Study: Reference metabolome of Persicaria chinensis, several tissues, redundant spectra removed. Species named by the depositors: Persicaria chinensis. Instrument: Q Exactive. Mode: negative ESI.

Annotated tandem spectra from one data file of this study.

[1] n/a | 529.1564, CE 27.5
71.014=2
107.014=4
121.066=4 C8H9O-
123.009=3
124.017=2
125.025=28 C6H5O3-
137.024=4
139.004=3
140.011=3
151.004=2
167.035=3
168.006=12 C7H4O5-•
169.015=32 C7H5O5-
211.025=55 C9H7O6-
271.046=100 C11H11O8-
272.051=5
331.067=26 C13H15O10-
529.155=11 C23H29O14- precursor
ID: Ion C23H29O14-, likely [M-H]- of C23H30O14; structure open. Estimated probability 1.00.

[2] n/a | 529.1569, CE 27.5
59.014=3
107.014=3
121.066=3
123.009=3
125.025=23 C6H5O3-
139.004=2
140.012=2
151.004=2
167.035=3
168.007=10
169.014=30 C7H5O5-
211.025=47 C9H7O6-
212.029=2
271.046=100 C11H11O8-
272.049=4
331.067=20 C13H15O10-
529.157=10 C23H29O14- precursor
ID: Ion C23H29O14-, likely [M-H]- of C23H30O14; structure open. Estimated probability 1.00.

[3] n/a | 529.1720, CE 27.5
61.988=28
123.009=45
125.024=20 C6H5O3-
139.004=16
150.032=34 C8H6O3-•
165.056=24 C9H9O3-
166.999=25
169.015=32 C7H5O5-
317.067=15 C16H13O7-
318.075=13 C16H14O7-•
331.084=14 C17H15O7-
332.090=100 C17H16O7-•
333.097=27
387.109=17 C20H19O8-
481.150=31 C26H25O9-
493.151=18 C27H25O9-
511.162=54 C27H27O10-
529.172=73 C27H29O11- precursor
ID: Composition C27H29O11-; not identified further. Estimated probability 1.00.

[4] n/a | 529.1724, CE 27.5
123.009=51
125.025=27 C6H5O3-
139.004=16
150.032=24 C8H6O3-•
165.056=15 C9H9O3-
166.999=19
169.015=37 C7H5O5-
317.067=14 C16H13O7-
318.074=12 C16H14O7-•
331.083=12 C17H15O7-
332.090=86 C17H16O7-•
333.098=19 C17H17O7-
347.114=18 C18H19O7-
387.109=24 C20H19O8-
481.151=25 C26H25O9-
493.152=11 C27H25O9-
511.162=39 C27H27O10-
529.172=100 C27H29O11- precursor
ID: Ion C27H29O11-, likely [M-H]- of C27H30O11; structure open. Estimated probability 1.00.

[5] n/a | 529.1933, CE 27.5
59.014=10 C2H3O2-
61.988=5
71.014=11 C3H3O2-
73.029=4 C3H5O2-
89.025=5 C3H5O3-
101.024=6 C4H5O3-
107.014=4
123.009=14
125.025=31 C6H5O3-
135.046=5 C8H7O2-
151.004=6
169.014=27 C7H5O5-
179.035=9 C9H7O4-
215.129=13 C11H19O4-
313.056=4 C13H13O9-
377.182=44 C17H29O9-
511.181=4
529.193=100 C24H33O13- precursor
ID: Composition C24H33O13-; not identified further. Estimated probability 0.99.
